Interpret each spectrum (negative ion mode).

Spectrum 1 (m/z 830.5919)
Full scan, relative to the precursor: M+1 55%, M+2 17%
* 279.235 (951)
* 280.232 (85)
* 283.240 (47)
* 283.265 (304) C18H35O2-
* 284.268 (66)
* 770.574 (999) C43H81NO8P- loss of C2H4O2
* 771.553 (179) C43H80O9P- loss of C2H5NO
* 771.583 (359)
* 772.545 (77) C42H79NO9P- loss of C3H6O
* 772.584 (81)
Result: Fragments are those of a phosphatidylcholine. Mass fits PC 18:0_18:2, C44H84NO8P, as [M+HCOO]-. RT = 4.6 min Collision energy 20.

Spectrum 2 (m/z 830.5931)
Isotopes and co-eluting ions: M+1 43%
* 168.045 (30)
* 279.231 (999) C18H31O2-
* 280.235 (151)
* 281.244 (31)
* 282.257 (35)
* 283.268 (313)
* 770.579 (673)
* 771.580 (396) C43H82NO8P-•
* 772.592 (104)
* 830.596 (101) precursor
Result: Ion C45H85NO10P-, likely [M+HCOO]- of C44H84NO8P; structure open. Estimated probability 0.99. RT = 4.7 min Collision energy 20.

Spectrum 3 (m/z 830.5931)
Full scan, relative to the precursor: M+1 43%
* 279.234 (999) C18H31O2-
* 280.236 (147)
* 281.248 (93) C18H33O2-
* 283.264 (495) C18H35O2-
* 508.362 (80)
* 770.573 (950) C43H81NO8P- loss of C2H4O2
* 771.528 (90)
* 771.580 (372) C43H82NO8P-•
* 772.574 (106)
* 830.589 (230) precursor
Result: Level 3: PC 18:0_18:2 | C44H84NO8P | [M+HCOO]-. RT = 4.7 min Collision energy 20.

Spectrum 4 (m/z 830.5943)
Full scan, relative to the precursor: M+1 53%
* 279.234 (999) C18H31O2-
* 280.241 (106)
* 281.247 (117) C18H33O2-
* 282.247 (53)
* 283.266 (320) C18H35O2-
* 284.269 (135)
* 508.354 (62) C29H51NO4P-
* 770.572 (697) C43H81NO8P- loss of C2H4O2
* 771.584 (416)
* 772.578 (173)
Result: phosphatidylcholine; PC 36:2; C44H84NO8P; [M+HCOO]-. Only the total of carbons and double bonds is known. RT = 4.7 min Collision energy 20.

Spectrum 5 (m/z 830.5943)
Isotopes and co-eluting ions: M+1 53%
* 279.233 (999) C18H31O2-
* 280.237 (223)
* 281.248 (144) C18H33O2-
* 283.235 (71)
* 283.263 (370) C18H35O2-
* 770.575 (773)
* 771.573 (358) C43H82NO8P-•
* 772.582 (76) C43H83NO8P- loss of C2H2O2
* 773.569 (54) C43H82O9P- loss of C2H3NO
* 830.592 (140) precursor
Result: [M+HCOO]- of PC 36:2, C44H84NO8P (rule-based lipid annotation). Sum composition; the individual chains are not resolved. RT = 4.7 min Collision energy 20.

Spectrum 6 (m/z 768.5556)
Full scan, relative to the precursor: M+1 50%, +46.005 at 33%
* 196.034 (30)
* 277.217 (999) C18H29O2-
* 277.300 (55)
* 278.219 (219)
* 279.239 (43)
* 311.295 (476) C20H39O2-
* 312.292 (39)
* 508.346 (26)
* 768.556 (468) precursor
Result: [M-H]- of PE 18:3_20:0, C43H80NO8P (rule-based lipid annotation). RT = 4.8 min Collision energy 20.

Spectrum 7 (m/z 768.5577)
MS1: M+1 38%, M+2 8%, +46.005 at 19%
* 277.218 (999) C18H29O2-
* 277.309 (49)
* 278.211 (62) C17H28NO2-
* 278.228 (95)
* 279.227 (35)
* 311.296 (297) C20H39O2-
* 312.304 (95)
* 508.334 (24)
* 509.347 (30)
* 768.557 (350) precursor
Result: Ion C43H79NO8P-, likely [M-H]- of C43H80NO8P; structure open. Estimated probability 0.97. RT = 4.8 min Collision energy 20.

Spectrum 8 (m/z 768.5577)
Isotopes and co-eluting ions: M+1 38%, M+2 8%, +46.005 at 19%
* 140.000 (57)
* 196.037 (31)
* 274.162 (109) C20H20N-
* 277.216 (999) C18H29O2-
* 278.223 (150)
* 279.230 (89)
* 311.295 (433) C20H39O2-
* 312.297 (68)
* 312.316 (54)
* 768.555 (512) precursor
Result: Lipid: PE 18:3_20:0 (C43H80NO8P, [M-H]-). RT = 4.8 min Collision energy 20.

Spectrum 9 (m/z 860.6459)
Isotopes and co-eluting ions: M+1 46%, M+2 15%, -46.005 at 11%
* 101.023 (47)
* 119.038 (57)
* 161.048 (48)
* 355.329 (54)
* 410.366 (328) C25H48NO3-
* 411.365 (60) C29H47O-
* 634.586 (45)
* 814.643 (999) C46H88NO10- loss of CH2O2
* 815.644 (315)
* 816.657 (57) C46H90NO10- loss of CO2
Result: Ion formula C47H90NO12-; adduct and structure open. Estimated probability 1.00. RT = 4.8 min Collision energy 20.

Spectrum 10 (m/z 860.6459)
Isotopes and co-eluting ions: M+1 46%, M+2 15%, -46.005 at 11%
* 101.026 (38)
* 113.026 (39)
* 119.040 (42)
* 161.043 (56)
* 179.055 (49)
* 410.365 (249) C25H48NO3-
* 652.579 (80)
* 814.639 (999) C46H88NO10- loss of CH2O2
* 815.650 (567)
* 816.639 (67)
Result: Level 3: C46H89NO10 | [M+HCOO]- | HexCer 40:1;O4 or isomer. Only the total of carbons and double bonds is known. RT = 4.8 min Collision energy 20.

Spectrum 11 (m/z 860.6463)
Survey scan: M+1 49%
* 101.027 (31)
* 113.027 (32)
* 179.055 (46)
* 309.330 (116)
* 410.362 (238) C25H48NO3-
* 411.388 (38)
* 652.592 (57)
* 814.643 (999) C46H88NO10- loss of CH2O2
* 815.648 (437)
* 816.639 (138)
Result: C46H89NO10, [M+HCOO]-: HexCer 40:1;O4 or an isomer (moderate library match). RT = 4.8 min Collision energy 20.

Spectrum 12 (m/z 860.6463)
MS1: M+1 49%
* 101.024 (43) C4H5O3-
* 179.054 (44)
* 283.257 (35)
* 410.366 (290) C25H48NO3-
* 411.363 (45) C29H47O-
* 797.916 (55)
* 814.641 (999) C46H88NO10- loss of CH2O2
* 815.646 (393)
* 815.914 (52)
* 816.648 (187)
Result: [M+HCOO]- of HexCer 40:1;O4, C46H89NO10; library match, given at the level the spectrum supports. Sum composition; the individual chains are not resolved. RT = 4.9 min Collision energy 20.

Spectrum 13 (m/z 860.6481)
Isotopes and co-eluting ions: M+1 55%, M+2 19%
* 101.025 (107) C4H5O3-
* 179.059 (114) C9H9NO3-•
* 281.249 (142) C18H33O2-
* 380.349 (53)
* 410.363 (381) C25H48NO3-
* 411.378 (59)
* 799.613 (59)
* 814.646 (999) C46H88NO10- loss of CH2O2
* 815.641 (691)
* 816.616 (39)
Result: Ion formula C47H90NO12-; adduct and structure open. Estimated probability 1.00. RT = 4.9 min Collision energy 20.

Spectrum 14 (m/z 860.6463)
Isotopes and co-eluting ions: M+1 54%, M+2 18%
* 101.023 (178) C4H5O3-
* 119.031 (43)
* 179.058 (39)
* 311.332 (43) C21H43O-
* 410.363 (289) C25H48NO3-
* 411.367 (221)
* 814.644 (999) C46H88NO10- loss of CH2O2
* 815.616 (365) C45H85NO11-•
* 815.664 (232)
* 816.653 (255) C46H90NO10- loss of CO2
Result: Ion formula C47H90NO12-; adduct and structure open. Class: Sphingolipids. Estimated probability 0.98. RT = 4.9 min Collision energy 20.

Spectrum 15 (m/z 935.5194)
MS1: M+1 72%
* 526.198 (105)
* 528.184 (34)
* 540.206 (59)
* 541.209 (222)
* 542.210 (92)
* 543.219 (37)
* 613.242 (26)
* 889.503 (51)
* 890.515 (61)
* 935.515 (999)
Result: No confident match or formula. RT = 4.9 min Collision energy 20.

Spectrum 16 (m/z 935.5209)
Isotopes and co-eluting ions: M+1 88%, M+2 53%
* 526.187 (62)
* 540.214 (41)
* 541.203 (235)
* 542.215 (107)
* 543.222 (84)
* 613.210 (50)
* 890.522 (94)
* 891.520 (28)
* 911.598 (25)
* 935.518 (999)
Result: Unassigned. RT = 5.0 min Collision energy 20.

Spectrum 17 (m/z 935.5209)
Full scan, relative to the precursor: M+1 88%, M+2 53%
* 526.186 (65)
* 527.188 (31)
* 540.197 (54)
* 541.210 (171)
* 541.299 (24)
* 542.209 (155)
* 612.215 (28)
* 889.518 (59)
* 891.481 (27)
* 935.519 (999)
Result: Not annotated. RT = 5.0 min Collision energy 20.

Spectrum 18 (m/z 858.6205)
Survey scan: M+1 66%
* 279.232 (999) C18H31O2-
* 280.236 (334)
* 309.278 (105) C20H37O2-
* 311.297 (611) C20H39O2-
* 312.298 (46)
* 655.150 (41)
* 798.596 (930)
* 799.606 (430) C45H86NO8P-•
* 800.605 (106)
* 858.626 (143) precursor
Result: PC 18:2_20:0, C46H88NO8P, [M+HCOO]-; phosphatidylcholine by its class-specific fragments. RT = 5.0 min Collision energy 20.

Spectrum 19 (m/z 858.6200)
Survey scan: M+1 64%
* 168.046 (64) C11H6NO-
* 279.234 (982) C18H31O2-
* 280.228 (181) C17H30NO2-
* 311.297 (351) C20H39O2-
* 312.298 (45)
* 536.367 (69)
* 798.603 (999) C45H85NO8P- loss of C2H4O2
* 799.601 (491)
* 800.629 (117)
* 858.618 (150) precursor
Result: Lipid: PC 18:2_20:0 (C46H88NO8P, [M+HCOO]-). RT = 5.0 min Collision energy 20.

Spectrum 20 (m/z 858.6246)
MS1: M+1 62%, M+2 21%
* 168.042 (62) C4H11NO4P-
* 279.232 (919) C18H31O2-
* 280.234 (334)
* 311.296 (483) C20H39O2-
* 312.291 (76) C19H38NO2-
* 798.604 (999) C45H85NO8P- loss of C2H4O2
* 799.596 (388)
* 800.573 (74)
* 800.631 (98)
* 858.622 (58) precursor
Result: Head-group and chain ions give phosphatidylcholine: PC 18:2_20:0, C46H88NO8P, [M+HCOO]-. RT = 5.0 min Collision energy 20.

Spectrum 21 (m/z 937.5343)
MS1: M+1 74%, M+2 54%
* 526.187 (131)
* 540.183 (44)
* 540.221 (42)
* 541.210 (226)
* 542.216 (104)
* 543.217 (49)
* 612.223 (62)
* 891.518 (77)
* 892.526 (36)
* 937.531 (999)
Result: Unassigned. RT = 5.2 min Collision energy 20.

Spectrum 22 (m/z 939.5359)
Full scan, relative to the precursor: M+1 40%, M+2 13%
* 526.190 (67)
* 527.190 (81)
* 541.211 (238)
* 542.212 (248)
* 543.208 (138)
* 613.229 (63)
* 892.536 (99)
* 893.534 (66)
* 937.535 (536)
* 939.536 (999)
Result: No confident match or formula. RT = 5.2 min Collision energy 20.

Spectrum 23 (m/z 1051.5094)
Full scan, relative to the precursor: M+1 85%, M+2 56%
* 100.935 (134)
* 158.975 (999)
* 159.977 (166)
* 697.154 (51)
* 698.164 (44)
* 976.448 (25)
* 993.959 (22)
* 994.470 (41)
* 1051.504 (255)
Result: Unassigned. RT = 5.2 min Collision energy 20.

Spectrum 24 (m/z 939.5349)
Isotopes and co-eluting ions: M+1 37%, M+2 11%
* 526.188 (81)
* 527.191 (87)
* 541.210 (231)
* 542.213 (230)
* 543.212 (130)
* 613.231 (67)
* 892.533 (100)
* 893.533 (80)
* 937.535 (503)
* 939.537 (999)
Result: Unknown. RT = 5.3 min Collision energy 20.

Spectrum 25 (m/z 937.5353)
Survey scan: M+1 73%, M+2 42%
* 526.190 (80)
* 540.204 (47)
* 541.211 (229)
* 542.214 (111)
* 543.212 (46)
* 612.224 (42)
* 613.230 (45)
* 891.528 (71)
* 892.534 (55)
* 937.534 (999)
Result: Not annotated. RT = 5.3 min Collision energy 20.

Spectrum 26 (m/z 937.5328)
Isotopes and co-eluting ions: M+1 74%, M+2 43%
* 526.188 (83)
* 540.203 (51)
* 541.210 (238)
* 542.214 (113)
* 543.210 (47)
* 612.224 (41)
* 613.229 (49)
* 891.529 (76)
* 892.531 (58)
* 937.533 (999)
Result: No annotation. RT = 5.3 min Collision energy 20.

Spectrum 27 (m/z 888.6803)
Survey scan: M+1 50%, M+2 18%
* 179.048 (50)
* 365.352 (89)
* 383.352 (68) C24H47O3-
* 438.397 (245) C27H52NO3-
* 440.414 (61)
* 663.601 (102)
* 842.670 (999) C48H92NO10- loss of CH2O2
* 842.751 (85)
* 843.678 (559)
* 844.675 (82)
Result: Ion C49H94NO12-, likely [M+HCOO]- of C48H93NO10; structure open. Estimated probability 0.97. RT = 5.4 min Collision energy 20.

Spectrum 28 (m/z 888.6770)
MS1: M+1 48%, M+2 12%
* 101.021 (51)
* 101.028 (53)
* 113.023 (70)
* 367.344 (70)
* 438.388 (150) C31H50O-•
* 439.404 (55)
* 662.547 (55)
* 842.676 (999) C48H92NO10- loss of CH2O2
* 843.676 (421)
* 844.695 (208)
Result: Ion C49H94NO12-, likely [M+HCOO]- of C48H93NO10; structure open. Estimated probability 0.95. RT = 5.4 min Collision energy 20.

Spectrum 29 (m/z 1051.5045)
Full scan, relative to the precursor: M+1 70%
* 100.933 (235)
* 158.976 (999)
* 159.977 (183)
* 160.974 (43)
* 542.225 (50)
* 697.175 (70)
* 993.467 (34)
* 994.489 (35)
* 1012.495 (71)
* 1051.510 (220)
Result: No annotation. RT = 5.4 min Collision energy 20.

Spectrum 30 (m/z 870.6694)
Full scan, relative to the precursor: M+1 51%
* 101.026 (214)
* 119.038 (118) C7H5NO-•
* 644.598 (261) C42H78NO3-
* 662.612 (226) C42H80NO4-
* 783.604 (260)
* 783.828 (226)
* 824.659 (999) C48H90NO9- loss of CH2O2
* 824.860 (146)
* 825.668 (504) C48H91NO9-•
* 826.680 (317) C48H92NO9- loss of CO2
Result: Ion formula C49H92NO11-; adduct and structure open. Estimated probability 0.94. RT = 5.5 min Collision energy 20.

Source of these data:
Listed for the study as a whole: Arabidopsis thaliana, Oryza sativa, Solanum melongena, blank sample
MS platform: Waters XEVO-G2QTOF
Title: A lipidome atlas in MS-DIAL 4 (Plants study)
Accession: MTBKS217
